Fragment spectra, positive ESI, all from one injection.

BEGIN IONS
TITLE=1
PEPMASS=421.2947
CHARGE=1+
55.0551 12 C4H7+
57.0708 36 C4H9+
67.0550 20 C5H7+
69.0707 15 C5H9+
79.0549 14 C6H7+
81.0705 29 C6H9+
85.0654 17 C5H9O+
91.0549 10 C7H7+
93.0704 20 C7H9+
95.0860 18 C7H11+
105.0704 12 C8H9+
107.0859 18 C8H11+
109.0652 16 C7H9O+
109.1015 10 C8H13+
123.0807 13 C8H11O+
135.0806 15 C9H11O+
137.0597 24 C8H9O2+
207.1379 10 C13H19O2+
347.2580 100 C22H35O3+ (C3H6O2 lost)
365.2687 23 C22H37O4+ (C3H4O lost)
393.3010 13 C24H41O4+ (CO lost)
421.2971 54 C25H41O5+ precursor
END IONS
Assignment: Ion formula C25H41O5+; adduct and structure open. CE 27.5.

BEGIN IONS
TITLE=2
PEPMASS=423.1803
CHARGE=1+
67.0551 23 C5H7+
79.0549 6 C6H7+
81.0706 13 C6H9+
91.0548 8 C7H7+
93.0705 8 C7H9+
95.0861 5 C7H11+
105.0703 5 C8H9+
107.0859 6 C8H11+
109.1015 16 C8H13+
133.1012 5 C10H13+
149.0234 19 C8H5O3+
163.0391 10 C9H7O3+
167.0340 100 C8H7O4+
173.1174 5 C9H17O3+
205.0498 7 C11H9O4+
227.0703 8 C14H11O3+
231.0653 34 C13H11O4+
269.1181 7 C17H17O3+
285.0756 28 C16H13O5+
287.1279 9 C17H19O4+
367.1169 5 C21H19O6+ (C4H8 lost)
405.1692 6 C25H25O5+ (H2O lost)
END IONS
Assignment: Ion formula C25H27O6+; adduct and structure open. CE 27.5.

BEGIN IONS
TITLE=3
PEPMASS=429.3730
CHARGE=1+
57.0708 13 C4H9+
69.0706 5 C5H9+
71.0863 11 C5H11+
81.0706 6 C6H9+
85.1019 5 C6H13+
95.0861 6 C7H11+
109.1016 5 C8H13+
137.0961 7 C9H13O+
149.0960 11 C10H13O+
163.1118 17 C11H15O+
164.0833 5
165.0912 100 C10H13O2+
175.1121 5 C12H15O+
177.0912 10 C11H13O2+
191.1066 10 C12H15O2+
205.1224 11 C13H17O2+
219.1382 6 C14H19O2+
429.3724 31 C29H49O2+ precursor
END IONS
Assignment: Ion formula C29H49O2+; adduct and structure open. Class: Prenol lipids. CE 27.5.
Structure candidates, most likely first: 0.12 Cc1c(C)c2c(c(C)c1O)C=CC(C)(CCCC(C)CCCC(C)CCCC(C)C)O2 as [M+H]+ | 0.09 Tocopherylquinone, CC1=C(C)C(=O)C(CCC(C)(O)CCCC(C)CCCC(C)CCCC(C)C)=C(C)C1=O as [M+H-H2O]+ | 0.04 Cc1c(C)c2c(c(C)c1O)CCC(C)(CCCC(C)CCCC(C)CCCC(C)(C)O)O2 as [M+H-H2O]+ | 0.03 13-hydroxy-alpha-tocopherol, Cc1c(C)c2c(c(C)c1O)CCC(C)(CCCC(C)CCCC(C)CCCC(C)CO)O2 as [M+H-H2O]+ | 0.72 none of these

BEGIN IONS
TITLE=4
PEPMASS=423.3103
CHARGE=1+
55.0551 6 C4H7+
67.0550 23 C5H7+
69.0707 8 C5H9+
71.0862 5 C5H11+
79.0549 9 C6H7+
81.0706 20 C6H9+
91.0547 6 C7H7+
93.0704 10 C7H9+
95.0860 15 C7H11+
105.0703 5 C8H9+
107.0859 10 C8H11+
109.0651 20 C7H9O+
109.1016 13 C8H13+
119.0857 6 C9H11+
121.1013 6 C9H13+
123.0807 33 C8H11O+
133.1013 5 C10H13+
135.0805 8 C9H11O+
179.1431 84 C12H19O+
331.2631 35 C22H35O2+ (C3H8O3 lost)
349.2740 9 C22H37O3+ (C3H6O2 lost)
423.3119 100 C25H43O5+ precursor
END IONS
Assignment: Ion C25H43O5+, likely [M+H]+ of C25H42O5; structure open. CE 27.5.
Structure candidates for C25H42O5 [M+H]+, most likely first: 0.16 CCCCCc1oc(C=CCCCCCCCCC(=O)OCC(O)CO)c(C)c1C (in silico) | 0.84 none of these

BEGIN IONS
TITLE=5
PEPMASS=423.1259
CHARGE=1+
113.0577 8 C4H10NaO2+
143.0565 14
167.0703 5 C9H11O3+
261.0735 100 C12H14NaO5+
423.1264 27 C18H24NaO10+ precursor
END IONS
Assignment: Ion C18H24NaO10+, likely [M+Na]+ of C18H24O10; structure open. CE 27.5.

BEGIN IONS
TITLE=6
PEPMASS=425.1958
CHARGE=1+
109.1015 4 C8H13+
149.0234 21 C8H5O3+
163.0391 14 C9H7O3+
167.0341 100 C8H7O4+
189.0549 4 C11H9O3+
285.0758 39 C16H13O5+
325.1073 9 C19H17O5+
407.1848 7 C25H27O5+ (H2O lost)
END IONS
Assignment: Ion formula C25H29O6+; adduct and structure open. CE 27.5.

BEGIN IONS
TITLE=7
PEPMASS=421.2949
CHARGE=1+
55.0552 15 C4H7+
67.0551 33 C5H7+
69.0707 29 C5H9+
79.0549 21 C6H7+
81.0706 36 C6H9+
91.0549 15 C7H7+
93.0704 32 C7H9+
95.0861 32 C7H11+
97.0652 12 C6H9O+
105.0703 12 C8H9+
107.0860 31 C8H11+
109.0651 18 C7H9O+
119.0859 16 C9H11+
121.1014 15 C9H13+
123.0805 12 C8H11O+
135.0806 23 C9H11O+
135.1168 15 C10H15+
137.0599 18 C8H9O2+
305.2475 85 C20H33O2+
319.2629 23 C21H35O2+
347.2582 100 C22H35O3+ (C3H6O2 lost)
421.2965 45 C25H41O5+ precursor
END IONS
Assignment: Ion formula C25H41O5+; adduct and structure open. CE 27.5.

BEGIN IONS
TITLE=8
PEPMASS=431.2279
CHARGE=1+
57.0344 23 C3H5O+
61.0293 46 C2H5O2+
67.0550 67 C5H7+
69.0343 27 C4H5O+
69.0707 26 C5H9+
73.0292 23 C3H5O2+
79.0549 44 C6H7+
81.0342 27 C5H5O+
81.0706 100 C6H9+
85.0291 54 C4H5O2+
91.0396 25 C3H7O3+
91.0547 28 C7H7+
93.0704 69 C7H9+
95.0861 30 C7H11+
97.0289 41 C5H5O2+
107.0859 37 C8H11+
121.1015 26 C9H13+
127.0393 28 C6H7O3+
149.1326 66 C11H17+
159.1170 28 C12H15+
195.1380 44 C12H19O2+
269.1747 86 C15H25O4+
END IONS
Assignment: Ion formula C21H35O9+; adduct and structure open. CE 27.5.

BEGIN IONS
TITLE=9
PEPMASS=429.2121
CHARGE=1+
55.0551 18 C4H7+
57.0344 16 C3H5O+
67.0550 25 C5H7+
69.0343 32 C4H5O+
79.0550 21 C6H7+
81.0342 96 C5H5O+
81.0706 31 C6H9+
83.0498 25 C5H7O+
83.0862 25 C6H11+
85.0291 30 C4H5O2+
91.0547 28 C7H7+
93.0705 18 C7H9+
95.0497 26 C6H7O+
97.0289 52 C5H5O2+
105.0704 21 C8H9+
119.0858 22 C9H11+
147.1171 20 C11H15+
175.1116 17 C12H15O+
193.1225 69 C12H17O2+
211.1329 100 C12H19O3+
285.1701 19 C15H25O5+
429.2122 64 C21H33O9+ precursor
END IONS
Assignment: Ion formula C21H33O9+; adduct and structure open. CE 27.5.

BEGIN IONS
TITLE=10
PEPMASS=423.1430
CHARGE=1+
58.9959 7 C2H3S+
67.0550 8 C5H7+
69.0341 6 C4H5O+
69.0707 19 C5H9+
85.0291 9 C4H5O2+
97.0287 5 C5H5O2+
101.0424 48 C5H9S+
127.0215 5 C6H7OS+
127.0392 4 C6H7O3+
138.0547 7 C7H8NO2+
140.0706 8 C7H10NO2+
143.0565 10
172.0427 100 C7H10NO2S+
198.0581 6 C9H12NO2S+
214.0533 11 C9H12NO3S+
215.0846 6 C9H15N2O2S+
244.0644 10 C10H14NO4S+
261.0905 17 C10H17N2O4S+
377.1374 8 C15H25N2O7S+ (CH2O2 lost)
423.1434 65 C16H27N2O9S+ precursor
END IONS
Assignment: Ion C16H27N2O9S+, likely [M+H]+ of C16H26N2O9S; structure open. CE 27.5.

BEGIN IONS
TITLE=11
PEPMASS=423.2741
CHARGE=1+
55.0551 11 C4H7+
67.0551 100 C5H7+
69.0706 11 C5H9+
71.0500 4 C4H7O+
79.0549 17 C6H7+
81.0706 43 C6H9+
83.0862 10 C6H11+
91.0548 15 C7H7+
93.0704 25 C7H9+
95.0861 12 C7H11+
107.0859 13 C8H11+
109.1015 58 C8H13+
111.0808 5 C7H11O+
119.0858 5 C9H11+
121.1014 7 C9H13+
133.1013 6 C10H13+
135.1168 5 C10H15+
149.1326 13 C11H17+
159.1169 5 C12H15+
173.1174 20 C9H17O3+
195.1381 8 C12H19O2+
423.2736 52 C24H39O6+ precursor
END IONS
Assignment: Ion formula C24H39O6+; adduct and structure open. CE 27.5.

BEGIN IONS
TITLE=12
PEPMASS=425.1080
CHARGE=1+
68.9979 5 C3HO2+
89.0391 7 C7H5+
117.0338 22 C8H5O+
129.0184 4 C5H5O4+
145.0284 52 C9H5O2+
149.0597 7 C9H9O2+
177.0546 100 C10H9O3+
425.1076 4 C19H21O11+ precursor
END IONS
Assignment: Ion formula C19H21O11+; adduct and structure open. Class: Cinnamic acids and derivatives. CE 27.5.

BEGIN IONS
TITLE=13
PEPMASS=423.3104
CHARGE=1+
55.0551 7 C4H7+
57.0708 5 C4H9+
67.0551 11 C5H7+
69.0707 9 C5H9+
79.0550 6 C6H7+
81.0705 16 C6H9+
91.0549 6 C7H7+
93.0704 11 C7H9+
95.0861 19 C7H11+
105.0702 7 C8H9+
107.0860 12 C8H11+
109.0652 19
109.1016 9 C8H13+
119.0858 8 C9H11+
121.1016 9 C9H13+
123.0807 35
133.1013 5 C10H13+
135.0805 7 C9H11O+
179.1431 85 C12H19O+
331.2630 32 C22H35O2+ (C3H8O3 lost)
349.2746 9
423.3112 100 C25H43O5+ precursor
END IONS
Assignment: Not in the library, but it fragments like MG 18:3 offset by +70.0419 = +C4H6O. That gives C25H42O5 ([M+H]+). The formula is firmer than the structure. CE 27.5.

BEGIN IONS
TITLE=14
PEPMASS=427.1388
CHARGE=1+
67.0550 5 C5H7+
69.0706 6 C5H9+
79.0549 5 C6H7+
81.0705 6 C6H9+
95.0860 5 C7H11+
97.0653 16 C6H9O+
107.0132 4
148.0518 4
185.0600 7 C12H9O2+
213.0548 8 C13H9O3+
241.0494 18 C14H9O4+
256.0729 15 C15H12O4+•
269.0443 10 C15H9O5+
284.0679 62 C16H12O5+•
286.0469 10
301.0703 25 C16H13O6+
312.0628 46 C17H12O6+•
316.0577 10 C16H12O7+•
329.0656 46 C17H13O7+ (C6H10O lost)
330.0733 100 C17H14O7+•
331.0812 62 C17H15O7+ (C6H8O lost)
427.1401 16 C23H23O8+ precursor
END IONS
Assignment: Ion C23H23O8+, likely [M+H]+ of C23H22O8; structure open. Class: Flavonoids. CE 27.5.

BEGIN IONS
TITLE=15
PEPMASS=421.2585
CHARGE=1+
55.0551 30 C4H7+
67.0551 84 C5H7+
69.0706 20 C5H9+
79.0549 53 C6H7+
81.0342 33 C5H5O+
81.0706 49 C6H9+
91.0548 52 C7H7+
93.0704 48 C7H9+
95.0497 72 C6H7O+
95.0861 36 C7H11+
105.0702 34 C8H9+
107.0495 31 C7H7O+
107.0859 21 C8H11+
109.1015 41 C8H13+
119.0857 29 C9H11+
121.0651 28 C8H9O+
131.0858 24 C10H11+
311.2003 20 C21H27O2+
329.2109 100 C21H29O3+ (C3H8O3 lost)
340.1536 41
403.2481 57 C24H35O5+ (H2O lost)
421.2594 81 C24H37O6+ precursor
END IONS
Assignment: Ion formula C24H37O6+; adduct and structure open. CE 27.5.

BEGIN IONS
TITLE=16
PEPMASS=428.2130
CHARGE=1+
55.0551 7 C4H7+
57.0708 9 C4H9+
69.0343 12 C4H5O+
81.0342 13 C5H5O+
85.0291 34 C4H5O2+
87.0083 12 C3H3O3+
89.0604 25 C4H9O2+
97.0290 12 C5H5O2+
99.0446 7 C5H7O2+
101.0965 11 C6H13O+
105.0187 9 C3H5O4+
107.0707 28 C4H11O3+
109.0288 11 C6H5O2+
127.0392 17 C6H7O3+
145.0497 7 C6H9O4+
159.0289 6 C6H7O5+
163.1330 100 C8H19O3+
END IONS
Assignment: Ion C17H34NO11+, likely [M+NH4]+ of C17H30O11; structure open. Class: Organooxygen compounds. CE 27.5.
Structure candidates for C17H30O11 [M+NH4]+, most likely first: 0.22 CCCCOCCOCCOC1OC(COC(=O)CC(=O)O)C(O)C(O)C1O (in silico) | 0.78 none of these

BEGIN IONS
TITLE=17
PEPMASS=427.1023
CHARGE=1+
68.9978 9 C3HO2+
123.0443 59 C7H7O2+
135.0441 18 C8H7O2+
139.0390 100 C7H7O3+
150.0775 14
163.0391 28 C9H7O3+
167.0341 15 C8H7O4+
179.0339 15 C9H7O4+
191.0339 37 C10H7O4+
201.0547 11 C12H9O3+
203.0341 24 C11H7O4+
229.0497 16 C13H9O4+
233.0443 17 C12H9O5+
245.0445 12 C13H9O5+
247.0603 19 C13H11O5+
257.0446 31 C14H9O5+
259.0603 10 C14H11O5+
275.0550 43 C14H11O6+
283.0600 15 C16H11O5+
287.0549 62 C15H11O6+
301.0708 12 C16H13O6+
409.0915 30 C22H17O8+ (H2O lost)
END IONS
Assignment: Ion formula C22H19O9+; adduct and structure open. CE 27.5.

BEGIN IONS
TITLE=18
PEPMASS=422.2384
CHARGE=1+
57.0344 15 C3H5O+
69.0343 12 C4H5O+
70.0658 15
85.0290 19 C4H5O2+
95.0859 12 C7H11+
105.0701 13 C8H9+
106.0291 11
107.0858 18 C8H11+
119.0859 17 C9H11+
121.1016 15 C9H13+
123.0807 21 C8H11O+
124.0395 12
133.1012 18 C10H13+
135.0802 17 C9H11O+
147.1170 13 C11H15+
149.0960 46 C10H13O+
151.1119 22 C10H15O+
161.1327 24 C12H17+
189.1273 42 C13H17O+
207.1379 100 C13H19O2+
225.1485 90 C13H21O3+
243.1591 63 C13H23O4+
END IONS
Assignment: Ion C19H36NO9+, likely [M+NH4]+ of C19H32O9; structure open. CE 27.5.

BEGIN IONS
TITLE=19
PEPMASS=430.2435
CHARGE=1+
67.0550 14 C5H7+
69.0342 9 C4H5O+
85.0291 12 C4H5O2+
86.0970 10 C5H12N+
95.0861 51 C7H11+
105.0704 11 C8H9+
107.0859 10 C8H11+
108.0812 100 C7H10N+
113.0602 10 C6H9O2+
119.0857 13 C9H11+
121.1013 13 C9H13+
123.0808 28 C8H11O+
135.1172 12 C10H15+
147.1167 12 C11H15+
149.0961 25 C10H13O+
161.1324 12 C12H17+
176.1071 46 C11H14NO+
189.1275 18 C13H17O+
207.1379 85 C13H19O2+
232.1700 21 C15H22NO+
250.1804 78 C15H24NO2+
412.2341 9 C21H34NO7+ (H2O lost)
END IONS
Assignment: Ion formula C21H36NO8+; adduct and structure open. CE 27.5.

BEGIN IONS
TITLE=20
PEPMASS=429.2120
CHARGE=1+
55.0551 15 C4H7+
57.0344 14 C3H5O+
67.0551 16 C5H7+
69.0343 28 C4H5O+
79.0549 18 C6H7+
81.0342 88 C5H5O+
81.0705 18 C6H9+
83.0499 19 C5H7O+
83.0862 27 C6H11+
85.0290 25 C4H5O2+
91.0548 19 C7H7+
95.0496 25 C6H7O+
97.0289 53 C5H5O2+
105.0703 15 C8H9+
119.0859 18 C9H11+
127.0393 14 C6H7O3+
147.1169 14 C11H15+
175.1117 15 C12H15O+
193.1225 62 C12H17O2+
211.1328 100 C12H19O3+
285.1693 20 C15H25O5+
429.2120 63 C21H33O9+ precursor
END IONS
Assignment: Ion formula C21H33O9+; adduct and structure open. CE 27.5.

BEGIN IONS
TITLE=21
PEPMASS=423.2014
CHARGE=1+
67.0551 28 C5H7+
69.0343 21 C4H5O+
81.0341 37 C5H5O+
81.0706 31 C6H9+
85.0290 25 C4H5O2+
93.0703 23 C7H9+
95.0861 37 C7H11+
97.0289 100 C5H5O2+
105.0703 19 C8H9+
107.0858 26 C8H11+
109.0288 49 C6H5O2+
109.1015 100 C8H13+
119.0857 45 C9H11+
121.1013 22 C9H13+
127.0391 74 C6H7O3+
133.1013 25 C10H13+
135.1169 85 C10H15+
137.0961 19 C9H13O+
175.1481 33 C13H19+
193.1588 67 C13H21O+
211.1693 40 C13H23O2+
213.0391 22 C9H9O6+
END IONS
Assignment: Ion formula C22H31O8+; adduct and structure open. CE 27.5.

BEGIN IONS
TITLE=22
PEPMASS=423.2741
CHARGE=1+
55.0551 14 C4H7+
67.0551 100 C5H7+
69.0706 10 C5H9+
79.0549 21 C6H7+
81.0706 42 C6H9+
83.0862 12 C6H11+
91.0548 16 C7H7+
93.0704 28 C7H9+
95.0861 12 C7H11+
105.0703 5 C8H9+
107.0859 14 C8H11+
109.1016 56 C8H13+
111.0808 5 C7H11O+
119.0858 6 C9H11+
121.1014 6 C9H13+
131.0858 5 C10H11+
133.1011 6 C10H13+
149.1325 15 C11H17+
159.1170 7 C12H15+
173.1174 19 C9H17O3+
195.1378 9 C12H19O2+
423.2742 42 C24H39O6+ precursor
END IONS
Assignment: Ion formula C24H39O6+; adduct and structure open. CE 27.5.

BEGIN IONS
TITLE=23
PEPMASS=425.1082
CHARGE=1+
68.9979 5 C3HO2+
89.0392 6 C7H5+
117.0339 21 C8H5O+
129.0185 4 C5H5O4+
145.0285 52 C9H5O2+
149.0599 7 C9H9O2+
177.0548 100 C10H9O3+
END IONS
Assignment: Ion formula C19H21O11+; adduct and structure open. Class: Cinnamic acids and derivatives. CE 27.5.

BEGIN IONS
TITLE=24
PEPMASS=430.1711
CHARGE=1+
53.0395 11 C4H5+
55.0188 11 C3H3O+
57.0344 6 C3H5O+
61.0293 6 C2H5O2+
69.0343 30 C4H5O+
71.0499 6 C4H7O+
73.0292 10 C3H5O2+
81.0342 35 C5H5O+
85.0291 100 C4H5O2+
87.0083 34 C3H3O3+
97.0289 39 C5H5O2+
99.0446 19 C5H7O2+
105.0187 34 C3H5O4+
108.0448 12
109.0288 35 C6H5O2+
126.0549 6
127.0391 87 C6H7O3+
145.0496 40 C6H9O4+
159.0289 29 C6H7O5+
213.0396 5 C9H9O6+
231.0500 17 C9H11O7+
287.0548 12
END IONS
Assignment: Ion C19H28NO10+, likely [M+NH4]+ of C19H24O10; structure open. CE 27.5.
Structure candidates for C19H24O10 [M+NH4]+, most likely first: 0.26 C=CCc1ccc(OC2OC(COC(=O)CC(=O)O)C(O)C(O)C2O)c(OC)c1 | 0.74 none of these

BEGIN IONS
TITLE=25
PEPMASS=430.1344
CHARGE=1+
83.0497 34 C5H7O+
84.0452 17 C4H6NO+
95.0497 30 C6H7O+
111.0443 36 C6H7O2+
123.0445 57 C7H7O2+
133.0288 17 C8H5O2+
135.0440 22 C8H7O2+
139.0388 26 C7H7O3+
145.0284 20 C9H5O2+
146.0602 19 C9H8NO+
147.0441 19 C9H7O2+
163.0392 100 C9H7O3+
164.0709 47 C9H10NO2+
174.0551 16 C10H8NO2+
176.0710 18 C10H10NO2+
192.0658 31 C10H10NO3+
194.0449 19 C9H8NO4+
206.0813 31 C11H12NO3+
220.0602 34 C11H10NO4+
238.0713 27 C11H12NO5+
412.1230 21 C18H22NO10+ (H2O lost)
430.1358 25 C18H24NO11+ precursor
END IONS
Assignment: Ion formula C18H24NO11+; adduct and structure open. CE 27.5.

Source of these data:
Source given for the study: Wisteria sinensis
MS platform: Q Exactive
Data set: Reference metabolome of Wisteria sinensis, several tissues, redundant spectra removed
